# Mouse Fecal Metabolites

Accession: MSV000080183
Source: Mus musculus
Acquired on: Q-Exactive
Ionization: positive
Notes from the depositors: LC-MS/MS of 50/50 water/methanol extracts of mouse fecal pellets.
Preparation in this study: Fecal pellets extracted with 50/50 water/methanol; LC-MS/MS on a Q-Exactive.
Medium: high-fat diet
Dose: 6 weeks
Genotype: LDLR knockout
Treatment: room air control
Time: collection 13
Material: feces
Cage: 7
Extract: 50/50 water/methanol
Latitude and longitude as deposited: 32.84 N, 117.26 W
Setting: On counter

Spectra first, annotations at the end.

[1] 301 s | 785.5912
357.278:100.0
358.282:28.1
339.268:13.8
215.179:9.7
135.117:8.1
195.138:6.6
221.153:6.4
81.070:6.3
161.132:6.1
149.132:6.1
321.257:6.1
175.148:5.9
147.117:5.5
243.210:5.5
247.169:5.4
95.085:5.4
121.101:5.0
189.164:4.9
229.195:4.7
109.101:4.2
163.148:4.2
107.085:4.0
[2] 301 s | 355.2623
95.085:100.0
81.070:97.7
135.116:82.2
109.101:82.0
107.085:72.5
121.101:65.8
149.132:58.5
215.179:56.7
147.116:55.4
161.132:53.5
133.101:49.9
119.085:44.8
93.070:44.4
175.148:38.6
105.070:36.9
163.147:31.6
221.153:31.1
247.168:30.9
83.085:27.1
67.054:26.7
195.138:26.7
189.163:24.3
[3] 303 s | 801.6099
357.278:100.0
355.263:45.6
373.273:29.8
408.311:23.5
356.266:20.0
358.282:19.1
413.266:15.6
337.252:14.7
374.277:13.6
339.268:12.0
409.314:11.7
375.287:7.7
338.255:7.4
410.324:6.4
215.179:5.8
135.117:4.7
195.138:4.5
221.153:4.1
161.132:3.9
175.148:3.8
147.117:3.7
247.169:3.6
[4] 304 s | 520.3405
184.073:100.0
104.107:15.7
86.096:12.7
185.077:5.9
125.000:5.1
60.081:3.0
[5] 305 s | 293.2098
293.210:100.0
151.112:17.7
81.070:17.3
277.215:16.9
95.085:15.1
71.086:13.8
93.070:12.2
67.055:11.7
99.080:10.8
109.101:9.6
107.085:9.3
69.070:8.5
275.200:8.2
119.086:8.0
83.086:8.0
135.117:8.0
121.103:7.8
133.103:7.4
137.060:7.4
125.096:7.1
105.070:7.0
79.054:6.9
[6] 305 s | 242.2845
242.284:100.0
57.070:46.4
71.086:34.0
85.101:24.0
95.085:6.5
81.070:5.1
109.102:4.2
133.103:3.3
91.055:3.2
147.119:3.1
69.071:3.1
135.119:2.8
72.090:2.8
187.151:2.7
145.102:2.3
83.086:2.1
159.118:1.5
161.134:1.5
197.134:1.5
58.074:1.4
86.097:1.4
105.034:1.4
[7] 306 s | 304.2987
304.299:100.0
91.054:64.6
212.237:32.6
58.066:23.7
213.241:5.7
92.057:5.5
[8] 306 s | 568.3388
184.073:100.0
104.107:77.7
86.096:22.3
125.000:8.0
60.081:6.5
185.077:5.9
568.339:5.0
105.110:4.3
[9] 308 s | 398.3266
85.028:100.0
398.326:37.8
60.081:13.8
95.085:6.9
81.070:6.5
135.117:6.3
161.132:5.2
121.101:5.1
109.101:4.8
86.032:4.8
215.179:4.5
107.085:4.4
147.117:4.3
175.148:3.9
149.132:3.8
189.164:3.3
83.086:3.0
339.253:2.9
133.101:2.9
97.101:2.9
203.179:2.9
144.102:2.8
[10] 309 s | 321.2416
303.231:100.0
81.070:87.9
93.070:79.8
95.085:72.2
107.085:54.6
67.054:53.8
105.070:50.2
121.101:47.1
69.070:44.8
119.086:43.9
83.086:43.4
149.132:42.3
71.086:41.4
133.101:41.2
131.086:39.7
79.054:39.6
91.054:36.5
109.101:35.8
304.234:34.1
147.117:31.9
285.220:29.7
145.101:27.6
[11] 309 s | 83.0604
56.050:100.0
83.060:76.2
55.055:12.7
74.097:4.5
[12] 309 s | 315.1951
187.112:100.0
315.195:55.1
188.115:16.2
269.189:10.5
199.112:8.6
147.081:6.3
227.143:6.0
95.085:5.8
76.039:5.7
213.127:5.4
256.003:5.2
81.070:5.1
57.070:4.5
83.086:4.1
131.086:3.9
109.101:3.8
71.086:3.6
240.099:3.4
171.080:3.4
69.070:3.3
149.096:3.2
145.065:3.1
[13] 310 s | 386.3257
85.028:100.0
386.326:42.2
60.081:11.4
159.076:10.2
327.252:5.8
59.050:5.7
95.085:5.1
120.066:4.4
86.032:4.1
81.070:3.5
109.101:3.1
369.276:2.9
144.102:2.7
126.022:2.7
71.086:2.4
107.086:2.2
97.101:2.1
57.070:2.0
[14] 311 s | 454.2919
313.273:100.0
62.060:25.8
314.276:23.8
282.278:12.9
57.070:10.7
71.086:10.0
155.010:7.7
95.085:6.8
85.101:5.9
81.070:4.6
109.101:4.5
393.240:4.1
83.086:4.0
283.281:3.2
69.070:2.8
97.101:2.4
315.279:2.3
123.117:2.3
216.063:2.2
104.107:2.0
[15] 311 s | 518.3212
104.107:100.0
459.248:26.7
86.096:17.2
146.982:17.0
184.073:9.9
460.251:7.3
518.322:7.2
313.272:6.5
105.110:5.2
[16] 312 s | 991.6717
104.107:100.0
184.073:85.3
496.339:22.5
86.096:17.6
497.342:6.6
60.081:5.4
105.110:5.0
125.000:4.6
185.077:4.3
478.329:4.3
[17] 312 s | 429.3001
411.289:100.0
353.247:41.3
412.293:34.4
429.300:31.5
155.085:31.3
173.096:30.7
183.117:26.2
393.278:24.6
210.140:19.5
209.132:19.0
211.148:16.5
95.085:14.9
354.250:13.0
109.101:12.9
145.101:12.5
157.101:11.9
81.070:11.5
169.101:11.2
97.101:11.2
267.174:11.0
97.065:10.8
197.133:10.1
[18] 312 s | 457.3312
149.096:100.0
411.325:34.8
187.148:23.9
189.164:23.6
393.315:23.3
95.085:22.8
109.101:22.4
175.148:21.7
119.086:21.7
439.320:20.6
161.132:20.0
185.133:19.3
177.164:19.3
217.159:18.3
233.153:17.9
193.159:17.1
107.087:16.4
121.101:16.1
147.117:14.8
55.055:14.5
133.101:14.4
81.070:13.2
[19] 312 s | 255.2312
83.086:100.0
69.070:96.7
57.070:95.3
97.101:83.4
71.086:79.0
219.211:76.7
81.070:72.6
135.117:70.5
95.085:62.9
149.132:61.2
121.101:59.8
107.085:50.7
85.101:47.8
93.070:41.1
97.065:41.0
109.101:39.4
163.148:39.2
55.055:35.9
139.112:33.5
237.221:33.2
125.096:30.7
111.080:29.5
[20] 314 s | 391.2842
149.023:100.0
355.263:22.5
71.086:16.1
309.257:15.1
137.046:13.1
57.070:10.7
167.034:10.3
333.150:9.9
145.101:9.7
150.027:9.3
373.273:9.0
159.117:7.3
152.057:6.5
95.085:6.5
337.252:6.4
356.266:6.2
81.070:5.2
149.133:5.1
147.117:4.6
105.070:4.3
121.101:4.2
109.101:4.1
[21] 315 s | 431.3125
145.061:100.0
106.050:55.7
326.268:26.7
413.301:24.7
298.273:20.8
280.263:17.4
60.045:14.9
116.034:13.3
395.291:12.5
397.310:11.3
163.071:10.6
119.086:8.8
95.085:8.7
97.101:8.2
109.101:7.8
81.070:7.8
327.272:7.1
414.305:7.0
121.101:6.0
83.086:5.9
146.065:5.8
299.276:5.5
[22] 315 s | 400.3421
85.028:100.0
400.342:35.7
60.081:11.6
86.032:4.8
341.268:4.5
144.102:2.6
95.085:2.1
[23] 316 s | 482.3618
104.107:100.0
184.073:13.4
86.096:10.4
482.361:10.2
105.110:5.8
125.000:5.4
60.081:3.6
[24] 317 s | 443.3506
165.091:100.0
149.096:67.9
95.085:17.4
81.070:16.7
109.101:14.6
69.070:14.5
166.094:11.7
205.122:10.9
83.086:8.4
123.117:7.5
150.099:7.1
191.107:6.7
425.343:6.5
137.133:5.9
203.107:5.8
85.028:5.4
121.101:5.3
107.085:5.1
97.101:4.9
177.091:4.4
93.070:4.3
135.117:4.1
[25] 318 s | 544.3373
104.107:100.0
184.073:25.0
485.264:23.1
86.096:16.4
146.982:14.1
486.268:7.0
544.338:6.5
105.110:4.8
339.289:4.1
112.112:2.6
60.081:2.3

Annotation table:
1 (785.5912): Ion formula C48H81O8+; adduct and structure open.
Chance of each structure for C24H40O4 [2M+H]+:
  Deoxycholic acid, CC(CCC(=O)O)C1CCC2C3CCC4CC(O)CCC4(C)C3CC(O)C12C 26%
  ChenoDeoxyCholic acid, CC(CCC(=O)O)C1CCC2C3C(O)CC4CC(O)CCC4(C)C3CCC12C 16%
  Hyodeoxycholic acid, CC(CCC(=O)O)C1CCC2C3CC(O)C4CC(O)CCC4(C)C3CCC12C 12%
  CC(CCC(=O)O)C1CCC2C3CCC4CC(O)CCC4(C)C3C(O)CC12C 8%
  1beta,3alpha-Dihydroxy-5beta-cholan-24-oic Acid, CC(CCC(=O)O)C1CCC2C3CCC4CC(O)CC(O)C4(C)C3CCC12C 7%
  none of these 31%
Fragment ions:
  81.070: C6H9+
  95.085: C7H11+
  107.085: C8H11+
  109.101: C8H13+
  121.101: C9H13+
  135.117: C10H15+
  147.117: C11H15+
  149.132: C11H17+
  161.132: C12H17+
  163.148: C12H19+
  175.148: C13H19+
  189.164: C14H21+
  195.138: C12H19O2+
  215.179: C16H23+
  221.153: C14H21O2+
  229.195: C17H25+
  243.210: C18H27+
  247.169: C16H23O2+
  321.257: C24H33+
  339.268: C24H35O+
  357.278: C24H37O2+
2 (355.2623): Ion formula C24H35O2+; adduct and structure open.
Fragment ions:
  67.054: C5H7+
  81.070: C6H9+
  83.085: C6H11+
  93.070: C7H9+
  95.085: C7H11+
  105.070: C8H9+
  107.085: C8H11+
  109.101: C8H13+
  119.085: C9H11+
  121.101: C9H13+
  133.101: C10H13+
  135.116: C10H15+
  147.116: C11H15+
  149.132: C11H17+
  161.132: C12H17+
  163.147: C12H19+
  175.148: C13H19+
  189.163: C14H21+
  195.138: C12H19O2+
  215.179: C16H23+
  221.153: C14H21O2+
  247.168: C16H23O2+
3 (801.6099): Unknown.
4 (520.3405): LPC 18:2, C26H50NO7P, [M+H]+; lysophosphatidylcholine by its class-specific fragments.
Fragment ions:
  86.096: C5H12N+
  104.107: C5H14NO+
  125.000: C2H6O4P+
  184.073: C5H15NO4P+
5 (293.2098): Ion formula C18H29O3+; adduct and structure open. Likely class: Fatty Acyls.
Fragment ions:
  67.055: C5H7+
  69.070: C5H9+
  71.086: C5H11+
  79.054: C6H7+
  81.070: C6H9+
  83.086: C6H11+
  93.070: C7H9+
  95.085: C7H11+
  99.080: C6H11O+
  105.070: C8H9+
  107.085: C8H11+
  109.101: C8H13+
  119.086: C9H11+
  125.096: C8H13O+
  135.117: C10H15+
  137.060: C8H9O2+
  151.112: C10H15O+
  275.200: C18H27O2+ (loss of H2O)
  293.210: precursor
6 (242.2845): Ion formula C16H36N+; adduct and structure open. Likely class: Organonitrogen compounds.
Fragment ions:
  57.070: C4H9+
  69.071: C5H9+
  71.086: C5H11+
  83.086: C6H11+
  85.101: C6H13+
  242.284: precursor
7 (304.2987): Benzododecinium, CCCCCCCCCCCC[N+](C)(C)Cc1ccccc1 or a close isomer (C21H38N, [M]+). Likely class: Benzene and substituted derivatives.
Chance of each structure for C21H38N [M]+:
  Benzododecinium, CCCCCCCCCCCC[N+](C)(C)Cc1ccccc1 97%
  none of these 3%
Fragment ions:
  58.066: C3H8N+
  91.054: C7H7+
  212.237: C14H30N+ (loss of C7H8)
  304.299: precursor
8 (568.3388): Level 3: LPC 22:6 | C30H50NO7P | [M+H]+.
Fragment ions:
  60.081: C3H10N+
  86.096: C5H12N+
  104.107: C5H14NO+
  125.000: C2H6O4P+
  184.073: C5H15NO4P+
  568.339: precursor
9 (398.3266): Fragments are those of a acylcarnitine. Mass fits CAR 16:1, C23H43NO4, as [M+H]+.
Fragment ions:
  60.081: C3H10N+
  81.070: C6H9+
  85.028: C4H5O2+
  95.085: C7H11+
  107.085: C8H11+
  109.101: C8H13+
  121.101: C9H13+
  135.117: C10H15+
  147.117: C11H15+
  161.132: C12H17+
  215.179: C16H23+
  398.326: precursor
10 (321.2416): C20H33O3+; most likely C20H32O3 as [M+H]+. No structure assigned.
Fragment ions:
  67.054: C5H7+
  69.070: C5H9+
  71.086: C5H11+
  79.054: C6H7+
  81.070: C6H9+
  83.086: C6H11+
  91.054: C7H7+
  93.070: C7H9+
  95.085: C7H11+
  105.070: C8H9+
  107.085: C8H11+
  109.101: C8H13+
  119.086: C9H11+
  121.101: C9H13+
  131.086: C10H11+
  133.101: C10H13+
  145.101: C11H13+
  147.117: C11H15+
  149.132: C11H17+
  285.220: C20H29O+ (loss of 2 H2O)
  303.231: C20H31O2+ (loss of H2O)
11 (83.0604): C4H7N2+; most likely C4H6N2 as [M+H]+. No structure assigned.
Chance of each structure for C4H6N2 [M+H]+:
  Fomepizole, Cc1cn[nH]c1 48%
  4-methylimidazole, Cc1cnc[nH]1 6%
  none of these 46%
Fragment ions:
  56.050: C3H6N+ (loss of HCN)
  83.060: precursor
12 (315.1951): Tentative: 1,4a-dimethyl-9-oxo-7-propan-2-yl-3,4,10,10a-tetrahydro-2H-phenanthrene-1-carboxylic acid (C20H26O3, [M+H]+), CC(C)c1ccc2c(c1)C(=O)CC1C(C)(C(=O)O)CCCC21C, or a close isomer. Belongs to Lipids and lipid-like molecules > Prenol lipids.
Fragment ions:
  131.086: C10H11+
  145.065: C10H9O+
  147.081: C10H11O+
  171.080: C12H11O+
  187.112: C13H15O+
  199.112: C14H15O+
  213.127: C15H17O+
  227.143: C16H19O+ (loss of C4H8O2)
  269.189: C19H25O+ (loss of CH2O2)
  315.195: precursor
13 (386.3257): [M+H]+ of CAR 15:0, C22H43NO4 (rule-based lipid annotation). Branching and the place of the chain on the backbone are not determined.
Fragment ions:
  59.050: C3H7O+
  60.081: C3H10N+
  85.028: C4H5O2+
  95.085: C7H11+
  120.066: C4H10NO3+
  327.252: C19H35O4+ (loss of C3H9N)
  386.326: precursor
14 (454.2919): Level 3: LPE 16:0 | C21H44NO7P | [M+H]+.
Fragment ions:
  57.070: C4H9+
  62.060: C2H8NO+
  71.086: C5H11+
  81.070: C6H9+
  83.086: C6H11+
  85.101: C6H13+
  95.085: C7H11+
  109.101: C8H13+
  155.010: C3H8O5P+
  282.278: C18H36NO+
  313.273: C19H37O3+
  393.240: C19H38O6P+ (loss of C2H7NO)
15 (518.3212): C24H50NO7P, seen as [M+Na]+: LPC 16:0.
Fragment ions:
  86.096: C5H12N+
  104.107: C5H14NO+
  146.982: C2H5NaO4P+
  313.272: C19H37O3+
  459.248: C21H41NaO7P+ (loss of C3H9N)
  518.322: precursor
16 (991.6717): Ion formula C48H101N2O14P2+; adduct and structure open. Likely class: Glycerophospholipids.
Fragment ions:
  60.081: C3H10N+
  86.096: C5H12N+
  104.107: C5H14NO+
  125.000: C2H6O4P+
  184.073: C5H15NO4P+
17 (429.3001): Ion formula C27H41O4+; adduct and structure open. Likely class: Steroids and steroid derivatives.
Fragment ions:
  81.070: C6H9+
  95.085: C7H11+
  97.065: C6H9O+
  97.101: C7H13+
  109.101: C8H13+
  145.101: C11H13+
  155.085: C12H11+
  157.101: C12H13+
  169.101: C13H13+
  173.096: C12H13O+
  183.117: C14H15+
  197.133: C15H17+
  209.132: C16H17+
  211.148: C16H19+
  267.174: C19H23O+
  353.247: C24H33O2+ (loss of C3H8O2)
  393.278: C27H37O2+ (loss of 2 H2O)
  411.289: C27H39O3+ (loss of H2O)
  429.300: precursor
18 (457.3312): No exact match. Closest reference: Betulonic acid, C=C(C)C1CCC2(C(=O)O)CCC3(C)C(CCC4C5(C)CCC(=O)C(C)(C)C5CCC43C)C12 ([M+H]+ 455.3520), shifted by +1.9793 (+O -CH2). Likely C29H44O4, observed as [M+H]+. The scaffold is a hypothesis.
Fragment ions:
  81.070: C6H9+
  95.085: C7H11+
  107.087: C8H11+
  109.101: C8H13+
  119.086: C9H11+
  121.101: C9H13+
  133.101: C10H13+
  147.117: C11H15+
  149.096: C10H13O+
  161.132: C12H17+
  175.148: C13H19+
  177.164: C13H21+
  185.133: C14H17+
  187.148: C14H19+
  189.164: C14H21+
  193.159: C13H21O+
  217.159: C15H21O+
  233.153: C15H21O2+
  393.315: C28H41O+ (loss of CH2O2 + H2O)
  411.325: C28H43O2+ (loss of CH2O2)
  439.320: C29H43O3+ (loss of H2O)
19 (255.2312): Ion formula C16H31O2+; adduct and structure open.
Fragment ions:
  55.055: C4H7+
  57.070: C4H9+
  69.070: C5H9+
  71.086: C5H11+
  81.070: C6H9+
  83.086: C6H11+
  85.101: C6H13+
  93.070: C7H9+
  95.085: C7H11+
  97.065: C6H9O+
  97.101: C7H13+
  107.085: C8H11+
  109.101: C8H13+
  111.080: C7H11O+
  121.101: C9H13+
  125.096: C8H13O+
  135.117: C10H15+
  139.112: C9H15O+
  219.211: C16H27+ (loss of 2 H2O)
  237.221: C16H29O+ (loss of H2O)
20 (391.2842): Ion formula C24H39O4+; adduct and structure open.
Fragment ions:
  57.070: C4H9+
  71.086: C5H11+
  81.070: C6H9+
  95.085: C7H11+
  105.070: C8H9+
  109.101: C8H13+
  121.101: C9H13+
  145.101: C11H13+
  147.117: C11H15+
  149.023: C8H5O3+
  149.133: C11H17+
  159.117: C12H15+
  167.034: C8H7O4+
  309.257: C23H33+ (loss of CH6O4)
  337.252: C24H33O+ (loss of 3 H2O)
  355.263: C24H35O2+ (loss of 2 H2O)
  373.273: C24H37O3+ (loss of H2O)
21 (431.3125): C22H43N2O6+; most likely C22H42N2O6 as [M+H]+. No structure assigned. Likely class: Carboxylic acids and derivatives.
Chance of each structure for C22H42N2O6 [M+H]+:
  N-3-hydroxy-13-methyl-hexadecanoyl glycyl-serine, CC(C)CCCCCCCCCCCC(O)CC(=O)NCC(=O)NC(CO)C(=O)O 30%
  CCCCCCCCCCCCCCC(O)CC(=O)NCC(=O)NC(CO)C(=O)O (in silico) 3%
  CCCC(C)CCCCCCCCCC(O)CC(=O)NCC(=O)NC(CO)C(=O)O 3%
  none of these 64%
Fragment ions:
  60.045: C2H6NO+
  81.070: C6H9+
  83.086: C6H11+
  95.085: C7H11+
  97.101: C7H13+
  106.050: C3H8NO3+
  109.101: C8H13+
  116.034: C4H6NO3+
  119.086: C9H11+
  121.101: C9H13+
  145.061: C5H9N2O3+
  163.071: C5H11N2O4+
  280.263: C18H34NO+
  298.273: C18H36NO2+
  326.268: C19H36NO3+
  395.291: C22H39N2O4+ (loss of 2 H2O)
  413.301: C22H41N2O5+ (loss of H2O)
22 (400.3421): Ion formula C23H46NO4+; adduct and structure open. Likely class: Fatty Acyls.
Fragment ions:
  60.081: C3H10N+
  85.028: C4H5O2+
  341.268: C20H37O4+ (loss of C3H9N)
  400.342: precursor
23 (482.3618): [M+H]+ of LPC O-16:0, C24H52NO6P; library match, given at the level the spectrum supports.
Fragment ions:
  60.081: C3H10N+
  86.096: C5H12N+
  104.107: C5H14NO+
  125.000: C2H6O4P+
  184.073: C5H15NO4P+
  482.361: precursor
24 (443.3506): Ion formula C29H47O3+; adduct and structure open. Likely class: Prenol lipids.
Chance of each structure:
  13'-carboxy-alpha-tocopherol, Cc1c(C)c2c(c(C)c1O)CCC(C)(CCCC(C)CCCC(C)CCCC(C)C(=O)O)O2 as [M+H-H2O]+ 14%
  CC(C)=CCCC(C)=CCCC(C)=CCCC(C)(O)CCc1c(C)c(O)c(C)c(C)c1O as [M+H]+ 13%
  none of these 73%
Fragment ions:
  69.070: C5H9+
  81.070: C6H9+
  83.086: C6H11+
  85.028: C4H5O2+
  93.070: C7H9+
  95.085: C7H11+
  97.101: C7H13+
  107.085: C8H11+
  109.101: C8H13+
  121.101: C9H13+
  123.117: C9H15+
  135.117: C10H15+
  137.133: C10H17+
  149.096: C10H13O+
  165.091: C10H13O2+
  177.091: C11H13O2+
  191.107: C12H15O2+
  203.107: C13H15O2+
  205.122: C13H17O2+
  425.343: C29H45O2+ (loss of H2O)
25 (544.3373): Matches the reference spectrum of LPC 18:1: C26H52NO7P, ion [M+Na]+. Compound class: lysophosphatidylcholine.
Fragment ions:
  86.096: C5H12N+
  104.107: C5H14NO+
  146.982: C2H5NaO4P+
  485.264: C23H43NaO7P+ (loss of C3H9N)
  544.338: precursor
